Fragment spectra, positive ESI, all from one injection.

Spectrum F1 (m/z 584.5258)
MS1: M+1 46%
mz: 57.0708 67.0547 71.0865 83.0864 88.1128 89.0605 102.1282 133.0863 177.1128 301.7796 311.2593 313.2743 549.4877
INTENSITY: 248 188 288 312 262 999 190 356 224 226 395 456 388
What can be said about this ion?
Ion formula C35H70NO5+; adduct and structure open. Class: Glycerolipids. Confidence 1.00. RT 12.3 min. Collision energy 40.
Peak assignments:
- 57.0708 = C4H9+
- 67.0547 = C5H7+
- 71.0865 = C5H11+
- 83.0864 = C6H11+
- 311.2593 = C19H35O3+

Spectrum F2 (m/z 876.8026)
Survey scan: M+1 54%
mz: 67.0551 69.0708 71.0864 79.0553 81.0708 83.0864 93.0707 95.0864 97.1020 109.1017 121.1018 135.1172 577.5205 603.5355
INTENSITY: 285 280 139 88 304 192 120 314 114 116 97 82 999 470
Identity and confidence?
[M+NH4]+ of TG 52:2, C55H102O6 (rule-based lipid annotation). RT 12.3 min. Collision energy 40.
Peak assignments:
- 67.0551 = C5H7+
- 69.0708 = C5H9+
- 71.0864 = C5H11+
- 79.0553 = C6H7+
- 81.0708 = C6H9+
- 83.0864 = C6H11+
- 93.0707 = C7H9+
- 95.0864 = C7H11+
- 97.1020 = C7H13+
- 109.1017 = C8H13+
- 121.1018 = C9H13+
- 135.1172 = C10H15+

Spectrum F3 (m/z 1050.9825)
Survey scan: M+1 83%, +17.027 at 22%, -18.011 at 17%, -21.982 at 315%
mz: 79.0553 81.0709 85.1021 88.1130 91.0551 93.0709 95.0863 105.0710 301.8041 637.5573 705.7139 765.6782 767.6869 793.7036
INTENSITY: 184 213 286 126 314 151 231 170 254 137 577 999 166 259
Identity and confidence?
Ion formula probably C69H128NO5+. RT 12.2 min. Collision energy 40.
Peak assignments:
- 79.0553 = C6H7+
- 81.0709 = C6H9+
- 85.1021 = C6H13+
- 91.0551 = C7H7+
- 93.0709 = C7H9+
- 95.0863 = C7H11+
- 105.0710 = C8H9+
- 765.6782 = C51H89O4+

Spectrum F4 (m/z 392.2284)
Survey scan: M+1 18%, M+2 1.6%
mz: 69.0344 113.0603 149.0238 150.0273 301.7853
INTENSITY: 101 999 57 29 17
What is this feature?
Likely formula C18H30O8 ([M+NH4]+, ion C18H34NO8+). Confidence 0.98. RT 12.3 min. Collision energy 40.
Possible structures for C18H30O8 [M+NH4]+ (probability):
- C=C(C)C(=O)OCCOCCOCCOCCOCCOC(=O)C(=C)C (0.53)
- none of these (0.47)
Peak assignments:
- 69.0344 = C4H5O+
- 113.0603 = C6H9O2+
- 149.0238 = C8H5O3+

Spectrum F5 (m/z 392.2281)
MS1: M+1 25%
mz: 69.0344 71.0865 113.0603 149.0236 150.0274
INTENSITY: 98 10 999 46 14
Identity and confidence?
Likely formula C18H30O8 ([M+NH4]+, ion C18H34NO8+). Confidence 0.98. RT 12.2 min. Collision energy 40.
Possible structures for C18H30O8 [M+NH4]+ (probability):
- C=C(C)C(=O)OCCOCCOCCOCCOCCOC(=O)C(=C)C (0.53)
- none of these (0.47)
Peak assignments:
- 69.0344 = C4H5O+
- 113.0603 = C6H9O2+
- 149.0236 = C8H5O3+

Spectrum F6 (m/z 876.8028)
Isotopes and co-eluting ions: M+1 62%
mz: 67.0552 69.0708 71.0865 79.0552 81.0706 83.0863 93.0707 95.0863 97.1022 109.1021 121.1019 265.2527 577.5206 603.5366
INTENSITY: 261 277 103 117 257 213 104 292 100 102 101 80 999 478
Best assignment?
Lipid: TG 52:2 (C55H102O6, [M+NH4]+). RT 12.3 min. Collision energy 40.
Peak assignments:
- 67.0552 = C5H7+
- 69.0708 = C5H9+
- 71.0865 = C5H11+
- 79.0552 = C6H7+
- 81.0706 = C6H9+
- 83.0863 = C6H11+
- 93.0707 = C7H9+
- 95.0863 = C7H11+
- 97.1022 = C7H13+
- 109.1021 = C8H13+
- 121.1019 = C9H13+

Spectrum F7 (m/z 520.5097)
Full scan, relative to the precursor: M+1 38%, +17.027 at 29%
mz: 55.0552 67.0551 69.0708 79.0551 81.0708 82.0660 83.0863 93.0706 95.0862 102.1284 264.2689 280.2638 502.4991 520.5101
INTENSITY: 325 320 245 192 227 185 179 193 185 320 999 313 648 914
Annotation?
[M+H-H2O]+ of Cer 18:1;O2/16:0, C34H67NO3 (rule-based lipid annotation). RT 12.4 min. Collision energy 40.
Peak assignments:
- 55.0552 = C4H7+
- 67.0551 = C5H7+
- 69.0708 = C5H9+
- 79.0551 = C6H7+
- 81.0708 = C6H9+
- 82.0660 = C5H8N+
- 83.0863 = C6H11+
- 93.0706 = C7H9+
- 95.0862 = C7H11+
- 102.1284 = C6H16N+
- 520.5101 = C34H66NO2+ (precursor)

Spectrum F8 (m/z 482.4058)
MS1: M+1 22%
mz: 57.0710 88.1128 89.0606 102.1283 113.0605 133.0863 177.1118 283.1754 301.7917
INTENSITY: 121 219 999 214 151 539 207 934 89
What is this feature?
Ion formula C25H56NO7+; adduct and structure open. Class: Organooxygen compounds. Confidence 0.98. RT 12.3 min. Collision energy 40.
Peak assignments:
- 57.0710 = C4H9+
- 113.0605 = C6H9O2+

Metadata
Organism: Homo sapiens
Acquired on: Thermo Q Exactive HF hybrid Orbitrap
Material: A549 cells
Time: 4 days
Strain: A549
Treatment: mock infection (DMEM only)
Title: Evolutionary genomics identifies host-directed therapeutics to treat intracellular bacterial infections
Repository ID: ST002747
